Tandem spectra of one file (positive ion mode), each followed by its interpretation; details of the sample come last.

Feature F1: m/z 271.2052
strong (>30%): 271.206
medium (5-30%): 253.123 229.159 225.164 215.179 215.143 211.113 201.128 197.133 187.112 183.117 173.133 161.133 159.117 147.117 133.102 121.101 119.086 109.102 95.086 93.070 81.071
Composition C19H27O+; not identified further. Confidence 1.00. Eluted at 9.4 min.
Assigned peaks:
81.071 C6H9+ loss of C13H18O
93.070 C7H9+ loss of C12H18O
95.086 C7H11+ loss of C12H16O
109.102 C8H13+ loss of C11H14O
119.086 C9H11+ loss of C10H16O
121.101 C9H13+ loss of C10H14O
133.102 C10H13+ loss of C9H14O
147.117 C11H15+ loss of C8H12O
159.117 C12H15+ loss of C7H12O
161.133 C12H17+ loss of C7H10O
173.133 C13H17+ loss of C6H10O
183.117 C14H15+ loss of C5H12O
187.112 C13H15O+ loss of C6H12
197.133 C15H17+ loss of C4H10O
201.128 C14H17O+ loss of C5H10
215.143 C15H19O+ loss of C4H8
215.179 C16H23+ loss of C3H4O
225.164 C17H21+ loss of C2H6O
229.159 C16H21O+ loss of C3H6
271.206 C19H27O+ precursor

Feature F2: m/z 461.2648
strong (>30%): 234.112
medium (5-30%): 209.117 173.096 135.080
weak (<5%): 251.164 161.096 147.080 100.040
Ion C25H37N2O6+, likely [M+NH4]+ of C25H33NO6; structure open. Confidence 0.93. Eluted at 9.4 min.
Assigned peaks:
161.096 C11H13O+
173.096 C12H13O+
209.117 C12H17O3+
234.112 C13H16NO3+
Chance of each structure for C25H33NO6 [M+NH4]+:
CC(C)OCC(O)COc1ccc(C(C)(C)c2ccc(OCC3CNC(=O)O3)cc2)cc1 (in silico) (0.20)
none of these (0.80)

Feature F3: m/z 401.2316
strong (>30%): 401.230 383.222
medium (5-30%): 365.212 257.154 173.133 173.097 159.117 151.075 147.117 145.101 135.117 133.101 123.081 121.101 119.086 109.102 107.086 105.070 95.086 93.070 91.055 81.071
Unassigned. Eluted at 9.5 min.

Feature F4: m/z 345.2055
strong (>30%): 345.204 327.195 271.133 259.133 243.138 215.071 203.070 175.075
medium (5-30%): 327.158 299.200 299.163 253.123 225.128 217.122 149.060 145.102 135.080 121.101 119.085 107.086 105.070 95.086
No confident match or formula. Eluted at 9.5 min.

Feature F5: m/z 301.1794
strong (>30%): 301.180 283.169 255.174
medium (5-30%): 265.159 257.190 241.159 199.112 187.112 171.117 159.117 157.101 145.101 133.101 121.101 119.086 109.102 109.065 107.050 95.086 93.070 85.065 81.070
Composition C19H25O3+; not identified further. Confidence 1.00. Eluted at 9.5 min.
Assigned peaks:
81.070 C6H9+
85.065 C5H9O+
93.070 C7H9+
95.086 C7H11+
107.050 C7H7O+ loss of C12H18O2
109.065 C7H9O+ loss of C12H16O2
109.102 C8H13+ loss of C11H12O3
119.086 C9H11+ loss of C10H14O3
121.101 C9H13+ loss of C10H12O3
133.101 C10H13+ loss of C9H12O3
145.101 C11H13+ loss of C8H12O3
157.101 C12H13+ loss of C7H12O3
159.117 C12H15+ loss of C7H10O3
171.117 C13H15+ loss of C6H10O3
187.112 C13H15O+ loss of C6H10O2
199.112 C14H15O+ loss of C5H10O2
241.159 C17H21O+ loss of C2H4O2
255.174 C18H23O+ loss of CH2O2
257.190 C18H25O+ loss of CO2
265.159 C19H21O+ loss of 2 H2O
283.169 C19H23O2+ loss of H2O
301.180 C19H25O3+ precursor

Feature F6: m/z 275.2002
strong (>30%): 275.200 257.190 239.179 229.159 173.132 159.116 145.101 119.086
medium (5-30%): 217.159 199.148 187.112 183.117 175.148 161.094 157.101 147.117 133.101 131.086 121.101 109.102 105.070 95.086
Composition C18H27O2+; not identified further. Confidence 1.00. Eluted at 9.5 min.
Assigned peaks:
95.086 C7H11+ loss of C11H16O2
105.070 C8H9+ loss of C10H18O2
109.102 C8H13+ loss of C10H14O2
119.086 C9H11+ loss of C9H16O2
121.101 C9H13+ loss of C9H14O2
131.086 C10H11+ loss of C8H16O2
133.101 C10H13+ loss of C8H14O2
145.101 C11H13+ loss of C7H14O2
147.117 C11H15+ loss of C7H12O2
157.101 C12H13+ loss of C6H14O2
159.116 C12H15+ loss of C6H12O2
173.132 C13H17+ loss of C5H10O2
175.148 C13H19+ loss of C5H8O2
187.112 C13H15O+ loss of C5H12O
199.148 C15H19+ loss of C3H8O2
217.159 C15H21O+ loss of C3H6O
229.159 C16H21O+ loss of C2H6O
239.179 C18H23+ loss of 2 H2O
257.190 C18H25O+ loss of H2O
275.200 C18H27O2+ precursor

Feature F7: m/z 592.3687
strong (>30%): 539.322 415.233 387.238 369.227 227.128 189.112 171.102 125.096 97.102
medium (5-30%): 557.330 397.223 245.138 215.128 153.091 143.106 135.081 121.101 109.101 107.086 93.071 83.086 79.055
Ion C29H54NO11+, likely [M+NH4]+ of C29H50O11; structure open. Confidence 0.97. Eluted at 9.5 min.
Assigned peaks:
79.055 C6H7+
83.086 C6H11+
93.071 C7H9+
97.102 C7H13+
107.086 C8H11+
109.101 C8H13+
121.101 C9H13+
125.096 C8H13O+
143.106 C8H15O2+
153.091 C9H13O2+
171.102 C9H15O3+
189.112 C9H17O4+
215.128 C11H19O4+
227.128 C12H19O4+
245.138 C12H21O5+
369.227 C20H33O6+
387.238 C20H35O7+
415.233 C21H35O8+ loss of C8H19NO3
539.322 C29H47O9+ loss of 2 H2O + NH3

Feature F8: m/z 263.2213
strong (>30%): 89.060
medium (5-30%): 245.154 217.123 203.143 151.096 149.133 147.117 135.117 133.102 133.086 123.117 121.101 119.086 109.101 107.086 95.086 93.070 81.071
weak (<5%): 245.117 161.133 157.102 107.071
Ion C14H31O4+, likely [M+H]+ of C14H30O4; structure open. Confidence 0.95. Eluted at 9.5 min.
Assigned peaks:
81.071 C6H9+ loss of C8H22O4
93.070 C7H9+ loss of C7H22O4
95.086 C7H11+ loss of C7H20O4
107.071 C4H11O3+ loss of C10H20O
107.086 C8H11+ loss of C6H20O4
109.101 C8H13+ loss of C6H18O4
119.086 C9H11+ loss of C5H20O4
121.101 C9H13+ loss of C5H18O4
123.117 C9H15+ loss of C5H16O4
133.102 C10H13+ loss of C4H18O4
135.117 C10H15+ loss of C4H16O4
147.117 C11H15+ loss of C3H16O4
149.133 C11H17+ loss of C3H14O4
151.096 C6H15O4+ loss of C8H16
161.133 C12H17+ loss of C2H14O4
Chance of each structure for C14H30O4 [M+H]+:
2-[2-(2-octoxyethoxy)ethoxy]ethanol, CCCCCCCCOCCOCCOCCO (0.20)
none of these (0.80)

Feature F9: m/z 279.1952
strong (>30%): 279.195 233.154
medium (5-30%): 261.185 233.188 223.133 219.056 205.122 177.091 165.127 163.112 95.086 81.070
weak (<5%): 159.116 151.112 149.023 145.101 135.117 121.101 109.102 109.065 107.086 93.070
Composition C17H27O3+; not identified further. Confidence 0.99. Eluted at 9.6 min.
Assigned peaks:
81.070 C6H9+ loss of C11H18O3
93.070 C7H9+ loss of C10H18O3
95.086 C7H11+ loss of C10H16O3
107.086 C8H11+ loss of C9H16O3
109.065 C7H9O+ loss of C10H18O2
109.102 C8H13+ loss of C9H14O3
121.101 C9H13+ loss of C8H14O3
135.117 C10H15+ loss of C7H12O3
145.101 C11H13+ loss of C6H14O3
151.112 C10H15O+ loss of C7H12O2
159.116 C12H15+ loss of C5H12O3
163.112 C11H15O+ loss of C6H12O2
165.127 C11H17O+ loss of C6H10O2
177.091 C11H13O2+ loss of C6H14O
205.122 C13H17O2+ loss of C4H10O
223.133 C13H19O3+ loss of C4H8
233.154 C15H21O2+ loss of C2H6O
261.185 C17H25O2+ loss of H2O
279.195 C17H27O3+ precursor

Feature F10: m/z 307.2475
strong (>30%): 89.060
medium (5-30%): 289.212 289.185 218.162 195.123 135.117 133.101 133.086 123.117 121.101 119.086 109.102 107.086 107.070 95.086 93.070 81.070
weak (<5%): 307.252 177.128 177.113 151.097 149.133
Ion C16H35O5+, likely [M+H]+ of C16H34O5; structure open. Confidence 0.95. Eluted at 9.6 min.
Assigned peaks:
81.070 C6H9+
89.060 C4H9O2+
93.070 C7H9+
95.086 C7H11+
107.070 C4H11O3+
107.086 C8H11+
109.102 C8H13+ loss of C8H22O5
119.086 C9H11+ loss of C7H24O5
121.101 C9H13+ loss of C7H22O5
123.117 C9H15+ loss of C7H20O5
133.086 C6H13O3+ loss of C10H22O2
133.101 C10H13+ loss of C6H22O5
135.117 C10H15+ loss of C6H20O5
149.133 C11H17+ loss of C5H18O5
151.097 C6H15O4+ loss of C10H20O
177.113 C8H17O4+ loss of C8H18O
195.123 C8H19O5+ loss of C8H16
307.252 C16H35O5+ precursor
Chance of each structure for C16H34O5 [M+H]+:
CCCCCCCCOCCOCCOCCOCCO (0.28)
none of these (0.72)

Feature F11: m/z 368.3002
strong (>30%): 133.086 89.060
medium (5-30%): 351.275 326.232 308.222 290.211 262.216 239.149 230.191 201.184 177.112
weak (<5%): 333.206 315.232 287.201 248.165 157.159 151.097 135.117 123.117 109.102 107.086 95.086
Ion C18H42NO6+, likely [M+NH4]+ of C18H38O6; structure open. Class: Organooxygen compounds. Confidence 0.94. Eluted at 9.6 min.
Assigned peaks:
89.060 C4H9O2+
95.086 C7H11+
107.086 C8H11+
123.117 C9H15+
133.086 C6H13O3+
177.112 C8H17O4+ loss of C10H25NO2
201.184 C12H25O2+ loss of C6H17NO4
239.149 C10H23O6+ loss of C8H19N
351.275 C18H39O6+ loss of NH3
Chance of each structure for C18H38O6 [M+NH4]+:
3,6,9,12,15-Pentaoxatricosan-1-ol, CCCCCCCCOCCOCCOCCOCCOCCO (0.37)
CCC(C)CCCCOCCOCCOCCOCCOCCO (0.03)
none of these (0.60)

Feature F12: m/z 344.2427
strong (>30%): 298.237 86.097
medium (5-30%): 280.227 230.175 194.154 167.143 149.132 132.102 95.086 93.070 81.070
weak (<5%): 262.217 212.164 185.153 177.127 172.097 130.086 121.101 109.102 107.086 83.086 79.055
Ion C18H34NO5+, likely [M+H]+ of C18H33NO5; structure open. Class: Carboxylic acids and derivatives. Confidence 0.96. Eluted at 9.6 min.
Assigned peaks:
81.070 C6H9+
86.097 C5H12N+
93.070 C7H9+
95.086 C7H11+
107.086 C8H11+
132.102 C6H14NO2+
149.132 C11H17+ loss of C7H17NO5
167.143 C11H19O+ loss of C7H15NO4
194.154 C12H20NO+ loss of C6H14O4
212.164 C12H22NO2+ loss of C6H12O3
230.175 C12H24NO3+ loss of C6H10O2
280.227 C17H30NO2+ loss of CH2O2 + H2O
298.237 C17H32NO3+ loss of CH2O2

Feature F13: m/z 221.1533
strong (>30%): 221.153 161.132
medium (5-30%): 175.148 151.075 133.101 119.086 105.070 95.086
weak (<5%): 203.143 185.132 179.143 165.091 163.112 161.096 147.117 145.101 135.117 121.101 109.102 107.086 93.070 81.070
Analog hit: Walleminone | C=C1CC(O)C(O)C(C)C(=O)CC2C1CC2(C)C | [M+H-H2O]+ | delta -14.0157 | -CH2. Ion formula C14H21O2+. Treat the relationship as a lead only. Eluted at 9.6 min.
Assigned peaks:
81.070 C6H9+ loss of C8H12O2
93.070 C7H9+ loss of C7H12O2
95.086 C7H11+ loss of C7H10O2
105.070 C8H9+ loss of C6H12O2
107.086 C8H11+ loss of C6H10O2
109.102 C8H13+ loss of C6H8O2
119.086 C9H11+ loss of C5H10O2
121.101 C9H13+ loss of C5H8O2
133.101 C10H13+ loss of C4H8O2
135.117 C10H15+ loss of C4H6O2
145.101 C11H13+ loss of C3H8O2
147.117 C11H15+ loss of C3H6O2
151.075 C9H11O2+ loss of C5H10
161.096 C11H13O+ loss of C3H8O
161.132 C12H17+ loss of C2H4O2
163.112 C11H15O+ loss of C3H6O
165.091 C10H13O2+ loss of C4H8
175.148 C13H19+ loss of CH2O2
185.132 C14H17+ loss of 2 H2O
203.143 C14H19O+ loss of H2O
221.153 C14H21O2+ precursor

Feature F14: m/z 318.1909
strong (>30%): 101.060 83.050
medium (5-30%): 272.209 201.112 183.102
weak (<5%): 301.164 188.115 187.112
Composition C15H28NO6+; not identified further. Confidence 1.00. Eluted at 9.6 min.
Assigned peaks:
83.050 C5H7O+
101.060 C5H9O2+
183.102 C10H15O3+ loss of C5H13NO3
201.112 C10H17O4+ loss of C5H11NO2

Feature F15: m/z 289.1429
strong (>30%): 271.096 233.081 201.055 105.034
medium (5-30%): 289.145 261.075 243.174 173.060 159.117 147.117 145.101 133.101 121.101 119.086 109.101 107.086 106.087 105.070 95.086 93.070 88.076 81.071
Composition C17H21O4+; not identified further. Confidence 0.99. Eluted at 9.7 min.
Assigned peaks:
81.071 C6H9+
93.070 C7H9+ loss of C10H12O4
95.086 C7H11+ loss of C10H10O4
105.034 C7H5O+ loss of C10H16O3
105.070 C8H9+ loss of C9H12O4
107.086 C8H11+ loss of C9H10O4
109.101 C8H13+ loss of C9H8O4
119.086 C9H11+ loss of C8H10O4
121.101 C9H13+ loss of C8H8O4
133.101 C10H13+ loss of C7H8O4
145.101 C11H13+ loss of C6H8O4
147.117 C11H15+ loss of C6H6O4
159.117 C12H15+ loss of C5H6O4
173.060 C11H9O2+ loss of C6H12O2
201.055 C12H9O3+ loss of C5H12O
233.081 C13H13O4+ loss of C4H8
289.145 C17H21O4+ precursor

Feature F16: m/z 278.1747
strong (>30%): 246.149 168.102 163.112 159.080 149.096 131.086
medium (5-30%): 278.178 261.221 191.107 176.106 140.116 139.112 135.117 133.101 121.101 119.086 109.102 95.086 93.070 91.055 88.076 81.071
Ion C16H24NO3+, likely [M+H]+ of C16H23NO3; structure open. Confidence 0.82. Eluted at 9.7 min.
Assigned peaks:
81.071 C6H9+ loss of C10H15NO3
88.076 C4H10NO+ loss of C12H14O2
91.055 C7H7+ loss of C9H17NO3
93.070 C7H9+ loss of C9H15NO3
95.086 C7H11+ loss of C9H13NO3
109.102 C8H13+ loss of C8H11NO3
119.086 C9H11+ loss of C7H13NO3
121.101 C9H13+ loss of C7H11NO3
131.086 C10H11+ loss of C6H13NO3
133.101 C10H13+ loss of C6H11NO3
135.117 C10H15+ loss of C6H9NO3
139.112 C9H15O+ loss of C7H9NO2
149.096 C10H13O+ loss of C6H11NO2
159.080 C11H11O+ loss of C5H13NO2
163.112 C11H15O+ loss of C5H9NO2
168.102 C9H14NO2+ loss of C7H10O
191.107 C12H15O2+ loss of C4H9NO
246.149 C15H20NO2+ loss of CH4O
278.178 C16H24NO3+ precursor

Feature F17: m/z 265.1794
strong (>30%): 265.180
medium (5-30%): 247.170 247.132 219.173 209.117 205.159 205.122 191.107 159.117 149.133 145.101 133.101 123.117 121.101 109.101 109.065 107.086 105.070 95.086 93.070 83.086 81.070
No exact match. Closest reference: 5-hydroxyculmorin, CC1(C)C(O)CCC2(C)C3C(O)CC2(C)C(O)C31 ([M+H-H2O]+ 237.1849), shifted by +27.9949 (+CO). Ion formula C16H25O3+. Treat the relationship as a lead only. Eluted at 9.7 min.
Assigned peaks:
81.070 C6H9+ loss of C10H16O3
83.086 C6H11+ loss of C10H14O3
93.070 C7H9+ loss of C9H16O3
95.086 C7H11+ loss of C9H14O3
105.070 C8H9+ loss of C8H16O3
107.086 C8H11+ loss of C8H14O3
109.065 C7H9O+ loss of C9H16O2
109.101 C8H13+ loss of C8H12O3
121.101 C9H13+ loss of C7H12O3
123.117 C9H15+ loss of C7H10O3
133.101 C10H13+ loss of C6H12O3
145.101 C11H13+ loss of C5H12O3
149.133 C11H17+ loss of C5H8O3
159.117 C12H15+ loss of C4H10O3
191.107 C12H15O2+ loss of C4H10O
205.159 C14H21O+ loss of C2H4O2
247.170 C16H23O2+ loss of H2O
265.180 C16H25O3+ precursor

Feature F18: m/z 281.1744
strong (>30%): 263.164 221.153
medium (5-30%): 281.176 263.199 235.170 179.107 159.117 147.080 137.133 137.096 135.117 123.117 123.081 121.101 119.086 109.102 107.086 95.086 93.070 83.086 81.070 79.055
Composition C16H25O4+; not identified further. Confidence 0.99. Eluted at 9.8 min.
Assigned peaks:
79.055 C6H7+
81.070 C6H9+
83.086 C6H11+ loss of C10H14O4
93.070 C7H9+ loss of C9H16O4
95.086 C7H11+ loss of C9H14O4
107.086 C8H11+ loss of C8H14O4
109.102 C8H13+ loss of C8H12O4
119.086 C9H11+ loss of C7H14O4
121.101 C9H13+ loss of C7H12O4
123.081 C8H11O+ loss of C8H14O3
123.117 C9H15+ loss of C7H10O4
135.117 C10H15+ loss of C6H10O4
137.096 C9H13O+ loss of C7H12O3
137.133 C10H17+ loss of C6H8O4
147.080 C10H11O+ loss of C6H14O3
159.117 C12H15+ loss of C4H10O4
179.107 C11H15O2+ loss of C5H10O2
221.153 C14H21O2+ loss of C2H4O2
235.170 C15H23O2+ loss of CH2O2
263.164 C16H23O3+ loss of H2O
281.176 C16H25O4+ precursor

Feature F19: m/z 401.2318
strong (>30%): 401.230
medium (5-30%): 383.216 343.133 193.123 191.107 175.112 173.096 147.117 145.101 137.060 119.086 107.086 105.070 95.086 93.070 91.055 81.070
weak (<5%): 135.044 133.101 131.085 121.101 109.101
Unassigned. Eluted at 9.8 min.

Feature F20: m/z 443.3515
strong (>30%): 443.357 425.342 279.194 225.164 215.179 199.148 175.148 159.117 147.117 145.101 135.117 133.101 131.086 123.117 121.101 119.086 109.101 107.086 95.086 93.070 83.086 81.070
Composition C29H47O3+; not identified further. Confidence 0.99. Eluted at 9.9 min.
Assigned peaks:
81.070 C6H9+
83.086 C6H11+
93.070 C7H9+
95.086 C7H11+
107.086 C8H11+
109.101 C8H13+
119.086 C9H11+
121.101 C9H13+
123.117 C9H15+
131.086 C10H11+
133.101 C10H13+
135.117 C10H15+
145.101 C11H13+
147.117 C11H15+
159.117 C12H15+
175.148 C13H19+
199.148 C15H19+
225.164 C17H21+
425.342 C29H45O2+ loss of H2O
443.357 C29H47O3+ precursor

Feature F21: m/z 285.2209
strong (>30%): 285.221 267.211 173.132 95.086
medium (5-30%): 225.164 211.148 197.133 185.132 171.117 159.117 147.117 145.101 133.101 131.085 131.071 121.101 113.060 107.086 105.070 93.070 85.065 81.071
Composition C20H29O+; not identified further. Confidence 1.00. Eluted at 9.9 min.
Assigned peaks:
81.071 C6H9+
85.065 C5H9O+
93.070 C7H9+ loss of C13H20O
95.086 C7H11+ loss of C13H18O
105.070 C8H9+ loss of C12H20O
107.086 C8H11+ loss of C12H18O
121.101 C9H13+ loss of C11H16O
131.085 C10H11+ loss of C10H18O
133.101 C10H13+ loss of C10H16O
145.101 C11H13+ loss of C9H16O
147.117 C11H15+ loss of C9H14O
159.117 C12H15+ loss of C8H14O
171.117 C13H15+ loss of C7H14O
173.132 C13H17+ loss of C7H12O
185.132 C14H17+ loss of C6H12O
197.133 C15H17+ loss of C5H12O
211.148 C16H19+ loss of C4H10O
225.164 C17H21+ loss of C3H8O
267.211 C20H27+ loss of H2O
285.221 C20H29O+ precursor

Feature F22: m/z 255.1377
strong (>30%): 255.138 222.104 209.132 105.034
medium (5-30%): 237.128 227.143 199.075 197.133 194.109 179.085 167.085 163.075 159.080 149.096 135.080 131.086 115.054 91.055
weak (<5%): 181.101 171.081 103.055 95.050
Composition C17H19O2+; not identified further. Confidence 1.00. Eluted at 9.9 min.
Assigned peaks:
91.055 C7H7+ loss of C10H12O2
95.050 C6H7O+ loss of C11H12O
103.055 C8H7+ loss of C9H12O2
105.034 C7H5O+ loss of C10H14O
115.054 C9H7+ loss of C8H12O2
131.086 C10H11+ loss of C7H8O2
149.096 C10H13O+ loss of C7H6O
159.080 C11H11O+ loss of C6H8O
163.075 C10H11O2+ loss of C7H8
167.085 C13H11+ loss of C4H8O2
171.081 C12H11O+ loss of C5H8O
179.085 C14H11+ loss of C3H8O2
181.101 C14H13+ loss of C3H6O2
194.109 C15H14+•
197.133 C15H17+ loss of C2H2O2
199.075 C13H11O2+ loss of C4H8
209.132 C16H17+ loss of CH2O2
222.104 C16H14O+•
227.143 C16H19O+ loss of CO
237.128 C17H17O+ loss of H2O
255.138 C17H19O2+ precursor

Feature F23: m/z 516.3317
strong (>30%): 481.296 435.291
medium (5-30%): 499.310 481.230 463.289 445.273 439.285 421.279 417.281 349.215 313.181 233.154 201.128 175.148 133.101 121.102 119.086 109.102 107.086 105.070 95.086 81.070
Ion C30H46NO6+, likely [M+NH4]+ of C30H42O6; structure open. Confidence 0.95. Eluted at 9.9 min.
Assigned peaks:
81.070 C6H9+
95.086 C7H11+
105.070 C8H9+
107.086 C8H11+
109.102 C8H13+
119.086 C9H11+
121.102 C9H13+
133.101 C10H13+
175.148 C13H19+
201.128 C14H17O+
233.154 C15H21O2+
313.181 C20H25O3+
435.291 C29H39O3+ loss of CH7NO3
439.285 C28H39O4+ loss of C2H7NO2
481.296 C30H41O5+ loss of H2O + NH3

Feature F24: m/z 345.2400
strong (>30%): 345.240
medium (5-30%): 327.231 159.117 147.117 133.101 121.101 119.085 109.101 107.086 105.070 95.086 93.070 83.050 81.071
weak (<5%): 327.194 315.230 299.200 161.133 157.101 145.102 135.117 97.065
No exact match. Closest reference: FA 20:3 ([M+Na]+ 329.2451), shifted by +15.9949 (+O). That gives C20H34O3 ([M+Na]+). The formula is firmer than the structure. Eluted at 10.0 min.
Assigned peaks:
81.071 C6H9+
83.050 C5H7O+
93.070 C7H9+
95.086 C7H11+
97.065 C6H9O+
105.070 C8H9+
107.086 C8H11+
109.101 C8H13+
119.085 C9H11+
121.101 C9H13+
133.101 C10H13+
135.117 C10H15+
145.102 C11H13+
147.117 C11H15+ loss of C9H19NaO3
157.101 C12H13+ loss of C8H21NaO3
159.117 C12H15+ loss of C8H19NaO3
161.133 C12H17+ loss of C8H17NaO3
327.231 C20H32NaO2+ loss of H2O
345.240 C20H34NaO3+ precursor

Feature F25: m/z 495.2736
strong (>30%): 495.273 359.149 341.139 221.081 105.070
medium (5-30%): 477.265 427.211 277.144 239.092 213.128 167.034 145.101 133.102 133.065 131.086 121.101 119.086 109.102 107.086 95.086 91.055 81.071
Composition C30H39O6+; not identified further. Confidence 0.97. Eluted at 10.0 min.
Assigned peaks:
81.071 C6H9+
91.055 C7H7+
95.086 C7H11+
105.070 C8H9+
107.086 C8H11+
109.102 C8H13+
119.086 C9H11+
121.101 C9H13+
131.086 C10H11+
133.065 C9H9O+
133.102 C10H13+
145.101 C11H13+
167.034 C8H7O4+
213.128 C15H17O+
221.081 C12H13O4+
239.092 C12H15O5+
277.144 C16H21O4+
341.139 C20H21O5+ loss of C10H18O
359.149 C20H23O6+ loss of C10H16
477.265 C30H37O5+ loss of H2O
495.273 C30H39O6+ precursor

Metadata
Source given for the study: environmental samples
Acquired on: Q Exactive
Preparation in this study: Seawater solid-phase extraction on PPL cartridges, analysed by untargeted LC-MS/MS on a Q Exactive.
Material: coastal sea water DOM
Extract: PPL solid-phase extraction
Project: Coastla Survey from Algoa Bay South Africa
